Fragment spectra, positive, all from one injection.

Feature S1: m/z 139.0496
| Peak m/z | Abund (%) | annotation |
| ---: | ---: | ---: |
| 93.0453 | 100.0 | C5H5N2+ (CH2O2 lost) |
| 94.0466 | 13.4 |  |
| 95.0607 | 8.1 | C5H7N2+ (CO2 lost) |
| 121.0390 | 57.8 | C6H5N2O+ (H2O lost) |
| 122.0453 | 6.2 |  |
| 123.0424 | 3.2 |  |
| 137.0448 | 3.2 |  |
| 139.0495 | 14.2 |  |
Which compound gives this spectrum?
Level 2: Urocanic acid | C6H6N2O2 | [M+H]+ | O=C(O)C=Cc1c[nH]cn1. Retention 0.3 min.

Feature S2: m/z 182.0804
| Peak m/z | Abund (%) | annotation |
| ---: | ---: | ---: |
| 91.0543 | 100.0 | C7H7+ benzyl/tropylium |
| 92.0579 | 9.6 |  |
| 95.0493 | 38.3 | C6H7O+ (C3H5NO2 lost) |
| 107.0487 | 28.0 | C7H7O+ hydroxybenzyl |
| 109.0657 | 8.0 |  |
| 117.0572 | 5.5 |  |
| 118.0654 | 9.0 |  |
| 119.0491 | 62.1 | C8H7O+ (CH5NO2 lost) |
| 120.0516 | 8.6 |  |
| 123.0431 | 37.2 | C7H7O2+ (C2H5NO lost) |
| 124.0450 | 5.6 |  |
| 136.0748 | 47.6 | C8H10NO+ tyrosine immonium |
| 137.0782 | 4.3 |  |
| 147.0436 | 5.4 | C9H7O2+ (H2O + NH3 lost) |
Which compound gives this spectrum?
Neutral formula C9H11NO3 ([M+H]+); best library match Tyrosine, SMILES NC(Cc1ccc(O)cc1)C(=O)O. Isomers are not excluded. Retention 0.4 min.

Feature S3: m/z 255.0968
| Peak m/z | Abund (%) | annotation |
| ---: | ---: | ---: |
| 93.0447 | 5.9 | C5H5N2+ |
| 103.0547 | 7.9 | C8H7+ |
| 121.0391 | 98.8 | C6H5N2O+ |
| 122.0398 | 6.4 |  |
| 136.0718 | 8.4 |  |
| 137.0443 | 25.1 | C4H9O5+ |
| 139.0490 | 100.0 | C6H7N2O2+ |
| 140.0525 | 19.1 |  |
| 148.0734 | 8.3 |  |
| 152.0803 | 12.9 |  |
| 167.0827 | 10.7 |  |
| 193.1011 | 8.6 |  |
| 196.0599 | 5.7 | C9H10NO4+ (C2H5NO lost) |
| 255.0982 | 21.1 | C11H15N2O5+ precursor |
Which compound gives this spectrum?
The ion is C11H15N2O5+. Retention 0.4 min.

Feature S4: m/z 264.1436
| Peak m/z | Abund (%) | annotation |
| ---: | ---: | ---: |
| 85.0287 | 5.2 | C4H5O2+ |
| 86.0966 | 35.5 | C5H12N+ |
| 87.0307 | 7.8 |  |
| 114.0539 | 5.4 |  |
| 128.1064 | 7.7 | C7H14NO+ |
| 131.0562 | 14.2 |  |
| 132.1011 | 43.7 | C6H14NO2+ |
| 144.0653 | 4.9 |  |
| 182.1166 | 27.1 | C10H16NO2+ (CH6O4 lost) |
| 183.1223 | 5.2 |  |
| 200.1272 | 100.0 | C10H18NO3+ (CH2O2 + H2O lost) |
| 201.1300 | 12.6 |  |
| 228.1221 | 17.1 | C11H18NO4+ (2 H2O lost) |
| 246.1348 | 5.4 |  |
Which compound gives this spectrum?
Level 3: related to the [M+H]+ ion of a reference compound, CC(C)(C)C(N)C(=O)OCC(=O)C(O)C(O)C(O)CO, with -CH2O (-30.0106 Da). Ion C11H22NO6+, neutral C11H21NO6. The scaffold is a hypothesis. Retention 0.4 min.

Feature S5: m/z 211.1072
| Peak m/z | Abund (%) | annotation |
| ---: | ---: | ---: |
| 93.0454 | 24.3 | C5H5N2+ |
| 95.0607 | 16.0 | C5H7N2+ |
| 96.0796 | 4.0 | C6H10N+ |
| 119.0338 | 4.4 |  |
| 121.0385 | 100.0 | C6H5N2O+ (C4H10O2 lost) |
| 122.0418 | 6.0 |  |
| 123.0204 | 5.6 |  |
| 125.0680 | 9.0 |  |
| 137.0450 | 10.3 |  |
| 139.0490 | 65.5 | C6H7N2O2+ (C4H8O lost) |
| 140.0504 | 6.7 |  |
| 163.0896 | 6.8 |  |
| 164.0675 | 4.8 |  |
| 166.0604 | 15.6 |  |
Identity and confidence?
Ion C10H15N2O3+, likely [M+H]+ of C10H14N2O3; structure open. Retention 0.4 min.
Ranked candidates for C10H14N2O3 [M+H]+: COCCCOC(=O)C=Cc1cnc[nH]1 (in silico): 12%; CC(O)C(C)OC(=O)C=Cc1cnc[nH]1 (in silico): 3%; other: 85%

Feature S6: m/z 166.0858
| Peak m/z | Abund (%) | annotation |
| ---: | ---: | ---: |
| 91.0544 | 10.6 | C7H7+ benzyl/tropylium |
| 93.0698 | 5.8 | C7H9+ (C2H3NO2 lost) |
| 103.0539 | 100.0 | C8H7+ (CH5NO2 lost) |
| 104.0572 | 11.4 |  |
| 118.0643 | 3.8 |  |
| 120.0801 | 98.0 | C8H10N+ phenylalanine immonium |
| 121.0829 | 10.7 |  |
Which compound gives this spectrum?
Putatively Phenylalanine (C9H11NO2, [M+H]+): NC(Cc1ccccc1)C(=O)O Stereochemistry is not determined. Retention 0.5 min.

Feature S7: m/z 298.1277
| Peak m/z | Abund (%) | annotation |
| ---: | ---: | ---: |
| 91.0533 | 11.1 | C7H7+ |
| 105.0687 | 11.0 | C8H9+ |
| 120.0810 | 49.8 | C8H10N+ |
| 130.0645 | 24.1 | C9H8N+ |
| 131.0564 | 18.9 |  |
| 132.0793 | 37.2 | C9H10N+ |
| 144.0802 | 18.4 | C10H10N+ |
| 156.0806 | 28.1 | C11H10N+ |
| 162.0902 | 15.0 | C10H12NO+ |
| 198.0904 | 14.5 | C13H12NO+ |
| 216.1007 | 23.9 | C13H14NO2+ (CH6O4 lost) |
| 234.1123 | 100.0 | C13H16NO3+ (CH2O2 + H2O lost) |
| 235.1139 | 16.9 |  |
| 262.1071 | 34.3 | C14H16NO4+ (2 H2O lost) |
Which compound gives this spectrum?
Ion C14H20NO6+, likely [M+H]+ of C14H19NO6; structure open. Retention 0.5 min.
Ranked candidates for C14H19NO6 [M+H]+: O=C(O)C(Cc1ccccc1)NCC1(O)OCC(O)C1O: 28%; O=CC(NC(Cc1ccccc1)C(=O)O)C(O)C(O)CO (in silico): 5%; O=C(O)C(Cc1ccccc1)N=CC(O)C(O)C(O)CO (in silico): 3%; other: 64%

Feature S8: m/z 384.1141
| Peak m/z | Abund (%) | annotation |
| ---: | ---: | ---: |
| 136.0632 | 10.0 | C7H8N2O+• |
| 162.0773 | 31.1 | C7H8N5+ |
| 163.0823 | 3.2 |  |
| 188.0565 | 16.9 | C8H6N5O+ |
| 192.0536 | 16.7 |  |
| 206.0665 | 14.4 |  |
| 234.0625 | 11.1 |  |
| 252.0714 | 100.0 | C9H10N5O4+ |
| 253.0743 | 7.7 |  |
| 384.1158 | 3.2 | C14H18N5O8+ precursor |
Identity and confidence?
[M+H]+ of S-N6-succinyladenosine (C14H17N5O8); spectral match. OC1C(CO)OC(n2cnc3c(NC(CC(=O)O)C(=O)O)ncnc32)C1O. Retention 0.6 min.

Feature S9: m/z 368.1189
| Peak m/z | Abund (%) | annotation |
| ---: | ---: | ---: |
| 136.0620 | 20.0 | C5H6N5+ |
| 148.0605 | 7.3 |  |
| 162.0763 | 31.2 |  |
| 188.0563 | 28.0 | C8H6N5O+ |
| 189.0590 | 3.5 |  |
| 192.0504 | 32.7 |  |
| 206.0656 | 14.3 |  |
| 207.0686 | 3.7 |  |
| 234.0635 | 26.3 | C11H10N2O4+• |
| 235.0666 | 4.5 |  |
| 252.0721 | 100.0 | C9H10N5O4+ |
| 253.0779 | 11.0 |  |
| 254.0785 | 4.3 |  |
What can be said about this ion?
Ion C14H18N5O7+, likely [M+H]+ of C14H17N5O7; structure open. Retention 0.7 min.
Ranked candidates for C14H17N5O7 [M+H]+: O=C(O)CC(Nc1ncnc2c1ncn2C1CC(O)C(CO)O1)C(=O)O (in silico): 22%; other: 78%

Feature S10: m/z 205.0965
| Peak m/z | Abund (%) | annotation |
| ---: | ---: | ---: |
| 91.0541 | 8.9 | C7H7+ |
| 115.0537 | 26.1 | C9H7+ (C2H6N2O2 lost) |
| 117.0578 | 17.2 | C8H7N+• |
| 118.0647 | 100.0 | C8H8N+ (C3H5NO2 lost) |
| 119.0678 | 10.7 |  |
| 130.0644 | 20.5 | C9H8N+ indolylmethyl (quinolinium) |
| 132.0802 | 29.7 | C9H10N+ (C2H3NO2 lost) |
| 142.0645 | 27.2 | C10H8N+ (CH5NO2 lost) |
| 143.0719 | 59.4 | C10H9N+• |
| 144.0795 | 37.7 | C10H10N+ (CH3NO2 lost) |
| 146.0594 | 59.9 | C9H8NO+ (C2H5NO lost) |
| 159.0910 | 11.3 | C10H11N2+ tryptophan immonium |
| 170.0597 | 19.8 | C11H8NO+ (H2O + NH3 lost) |
| 188.0701 | 8.7 | C11H10NO2+ (NH3 lost) |
What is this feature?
Tryptophan, C11H12N2O2, [M+H]+, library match (level 2). SMILES NC(Cc1c[nH]c2ccccc12)C(=O)O. Retention 0.8 min.

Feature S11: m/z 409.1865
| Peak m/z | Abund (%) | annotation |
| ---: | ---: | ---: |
| 144.0800 | 5.8 | C10H10N+ |
| 146.0593 | 28.6 | C9H8NO+ |
| 159.0904 | 4.9 | C10H11N2+ |
| 170.0589 | 3.3 |  |
| 188.0698 | 100.0 | C11H10NO2+ |
| 189.0732 | 12.3 |  |
| 205.0968 | 8.8 | C11H13N2O2+ |
Which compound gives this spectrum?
The ion is C22H25N4O4+. Retention 0.8 min.
Ranked candidates for C11H12N2O2 [2M+H]+: Tryptophan, NC(Cc1c[nH]c2ccccc12)C(=O)O: 30%; other: 70%

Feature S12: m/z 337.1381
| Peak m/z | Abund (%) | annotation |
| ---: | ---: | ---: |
| 118.0642 | 20.4 | C8H8N+ |
| 130.0659 | 24.5 |  |
| 132.0800 | 17.3 | C9H10N+ |
| 144.0791 | 21.0 |  |
| 146.0588 | 62.7 | C9H8NO+ |
| 156.0789 | 15.4 |  |
| 157.0808 | 10.4 |  |
| 168.0793 | 34.3 | C12H10N+ |
| 170.0608 | 19.3 |  |
| 183.0887 | 23.3 | C9H13NO3+• |
| 188.0703 | 100.0 | C11H10NO2+ |
| 189.0756 | 11.7 |  |
| 228.0940 | 12.5 |  |
| 229.1041 | 13.5 |  |
Identity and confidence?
Ion C16H21N2O6+, likely [M+H]+ of C16H20N2O6; structure open. Retention 0.9 min.
Ranked candidates for C16H20N2O6 [M+H]+: NC(Cc1cn(C2OCC(O)C(O)C2O)c2ccccc12)C(=O)O: 11%; NC(Cc1cn(C2OC(CO)C(O)C2O)c2ccccc12)C(=O)O (in silico): 9%; O=C(O)C1Cc2c([nH]c3ccccc23)C(C(O)C(O)C(O)CO)N1: 8%; NC(Cc1c(C2OCC(O)C(O)C2O)[nH]c2ccccc12)C(=O)O: 7%; other: 65%

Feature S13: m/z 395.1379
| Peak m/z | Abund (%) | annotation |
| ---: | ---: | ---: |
| 99.0451 | 17.5 |  |
| 108.0443 | 21.7 | C6H6NO+ |
| 117.0556 | 17.3 |  |
| 120.0779 | 6.7 |  |
| 124.0386 | 8.5 | C6H6NO2+ |
| 124.0869 | 27.4 | C6H10N3+ |
| 156.0110 | 55.9 | C6H6NO2S+ |
| 186.0330 | 29.0 |  |
| 192.0990 | 7.5 |  |
| 204.0440 | 100.0 |  |
| 224.0882 | 6.5 |  |
| 272.0605 | 24.1 | C14H12N2O2S+• |
| 279.0918 | 7.5 |  |
| 395.1376 | 78.9 | C17H23N4O5S+ precursor |
What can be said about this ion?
Ion C17H23N4O5S+, likely [M+H]+ of C17H22N4O5S; structure open. Retention 2.7 min.
Ranked candidates for C17H22N4O5S [M+H]+: Cc1cc(C)nc(NS(=O)(=O)c2ccc(NC3CC(O)C(CO)O3)cc2)n1 (in silico): 17%; other: 83%

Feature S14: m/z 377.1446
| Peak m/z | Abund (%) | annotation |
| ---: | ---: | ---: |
| 172.0855 | 22.0 | C10H10N3+ |
| 198.0651 | 7.7 | C11H8N3O+ |
| 200.0803 | 6.9 | C11H10N3O+ |
| 216.0758 | 13.9 | C11H10N3O2+ |
| 243.0868 | 100.0 |  |
| 244.0889 | 10.0 |  |
| 359.1315 | 3.1 |  |
| 377.1464 | 18.6 | C17H21N4O6+ precursor |
What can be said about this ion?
Level 2: Riboflavin | C17H20N4O6 | [M+H]+ | Cc1cc2nc3c(O)nc(=O)nc-3n(CC(O)C(O)C(O)CO)c2cc1C A positional isomer or stereoisomer could give the same spectrum. Retention 2.8 min.

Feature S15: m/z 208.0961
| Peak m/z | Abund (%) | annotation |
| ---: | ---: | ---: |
| 103.0537 | 29.8 | C8H7+ |
| 120.0801 | 100.0 | C8H10N+ phenylalanine immonium |
| 121.0831 | 11.1 |  |
Identity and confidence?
N-acetylphenylalanine, C11H13NO3, [M+H]+, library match (level 2). SMILES c1ccccc1CC(NC(C)=O)C(=O)O Isomers are not excluded. Retention 2.8 min.

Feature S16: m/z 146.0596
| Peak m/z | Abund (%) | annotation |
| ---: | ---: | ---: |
| 89.0398 | 16.0 |  |
| 90.0447 | 7.2 |  |
| 91.0540 | 81.1 | C7H7+ (C2HNO lost) |
| 92.0593 | 13.8 |  |
| 116.0496 | 4.0 | C8H6N+ (CH2O lost) |
| 117.0567 | 100.0 | C8H7N+• |
| 118.0639 | 89.6 | C8H8N+ (CO lost) |
| 119.0671 | 7.8 |  |
| 134.0565 | 6.3 |  |
| 144.0382 | 3.6 |  |
Annotation?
The ion is C9H8NO+. Retention 3.1 min.

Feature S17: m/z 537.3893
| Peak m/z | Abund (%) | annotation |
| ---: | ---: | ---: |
| 84.0815 | 10.5 | C5H10N+ |
| 129.1015 | 27.7 | C6H13N2O+ |
| 130.0860 | 23.5 | C6H12NO2+ |
| 147.1118 | 29.8 | C6H15N2O2+ |
| 183.1027 | 6.7 | C13H13N+• |
| 319.2423 | 5.4 |  |
| 337.2519 | 11.7 |  |
| 483.3588 | 15.7 | C30H47N2O3+ (3 H2O lost) |
| 484.3618 | 5.4 |  |
| 501.3673 | 45.9 | C30H49N2O4+ (2 H2O lost) |
| 502.3715 | 14.4 |  |
| 519.3782 | 36.9 | C30H51N2O5+ (H2O lost) |
| 520.3826 | 11.7 |  |
| 537.3886 | 100.0 |  |
What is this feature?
Ion C30H53N2O6+, likely [M+H]+ of C30H52N2O6; structure open. Retention 3.9 min.

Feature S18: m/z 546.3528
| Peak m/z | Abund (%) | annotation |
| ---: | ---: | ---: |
| 86.0937 | 14.8 |  |
| 110.0717 | 52.3 | C5H8N3+ |
| 120.0808 | 17.5 | C8H10N+ |
| 156.0760 | 88.7 | C6H10N3O2+ |
| 159.0911 | 11.0 | C10H11N2+ |
| 183.1021 | 20.2 | C10H15O3+ |
| 197.1178 | 40.5 | C11H17O3+ |
| 229.1277 | 14.8 |  |
| 241.1423 | 16.5 | C13H21O4+ |
| 468.3076 | 10.3 |  |
| 510.3384 | 11.9 |  |
| 528.3374 | 36.0 |  |
| 544.3412 | 16.0 |  |
| 546.3533 | 100.0 | C30H48N3O6+ precursor |
Annotation?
Ion C30H48N3O6+, likely [M+H]+ of C30H47N3O6; structure open. Retention 4.0 min.
Ranked candidates for C30H47N3O6 [M+H]+: CC(CCC(=O)O)C1CCC2C3C(O)CC4CC(NC(Cc5cnc[nH]5)C(=O)O)CCC4(C)C3CC(O)C12C: 19%; His-bMCA, CC(CCC(=O)NC(Cc1cnc[nH]1)C(=O)O)C1CCC2C3C(O)C(O)C4CC(O)CCC4(C)C3CCC12C (in silico): 10%; His-CA, CC(CCC(=O)NC(Cc1cnc[nH]1)C(=O)O)C1CCC2C3C(O)CC4CC(O)CCC4(C)C3CC(O)C12C: 4%; other: 67%

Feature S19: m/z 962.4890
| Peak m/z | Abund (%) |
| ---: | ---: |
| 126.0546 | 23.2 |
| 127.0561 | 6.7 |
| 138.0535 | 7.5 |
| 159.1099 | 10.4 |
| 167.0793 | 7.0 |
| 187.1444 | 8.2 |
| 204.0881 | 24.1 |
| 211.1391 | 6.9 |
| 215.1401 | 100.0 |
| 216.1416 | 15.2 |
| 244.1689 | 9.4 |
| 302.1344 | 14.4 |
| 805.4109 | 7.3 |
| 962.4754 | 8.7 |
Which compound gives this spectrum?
Not annotated. Retention 4.0 min.

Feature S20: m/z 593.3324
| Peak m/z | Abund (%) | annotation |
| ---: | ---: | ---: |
| 197.1179 | 5.9 |  |
| 203.1054 | 8.0 | C13H15O2+ |
| 225.1109 | 8.6 | C12H17O4+ |
| 229.1531 | 7.5 | C11H21N2O3+ |
| 343.1657 | 62.5 | C19H23N2O4+ |
| 344.1731 | 68.5 | C22H22N3O+ |
| 345.1802 | 76.7 | C19H25N2O4+ |
| 346.1852 | 15.3 |  |
| 468.2521 | 6.4 | C31H34NO3+ |
| 469.2487 | 7.7 | C30H33N2O3+ |
| 470.2650 | 100.0 |  |
| 471.2676 | 26.7 |  |
| 591.3158 | 8.5 |  |
| 593.3323 | 15.4 | C33H45N4O6+ precursor |
Identity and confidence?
Ion C33H45N4O6+, likely [M+H]+ of C33H44N4O6; structure open. Likely class: Tetrapyrroles and derivatives. Retention 4.2 min.
Ranked candidates for C33H44N4O6 [M+H]+: Urobilinogen, CCC1=C(C)C(Cc2[nH]c(Cc3[nH]c(CC4NC(=O)C(C)=C4CC)c(C)c3CCC(=O)O)c(CCC(=O)O)c2C)NC1=O: 49%; CCC1=C(C)C(Cc2[nH]c(Cc3[nH]c(CC4NC(=O)C(CC)=C4C)c(C)c3CCC(=O)O)c(CCC(=O)O)c2C)NC1=O: 3%; CCC=C(C)C(Cc1[nH]c(C=C2N=C(CC3NC(=O)C(C)=C3CC)C(C)=C2CCC(=O)O)c(CCC(=O)O)c1C)NC=O: 3%; other: 45%

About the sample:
Species: Mus musculus
Instrument: impact
Method: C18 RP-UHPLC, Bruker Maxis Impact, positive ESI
Health: healthy
Extract: methanol-water (1:1)
Material: caecum tissue
Data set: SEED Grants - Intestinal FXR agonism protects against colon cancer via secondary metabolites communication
Tags: SEED Grants, Mouse, GNPS, Metabolomics
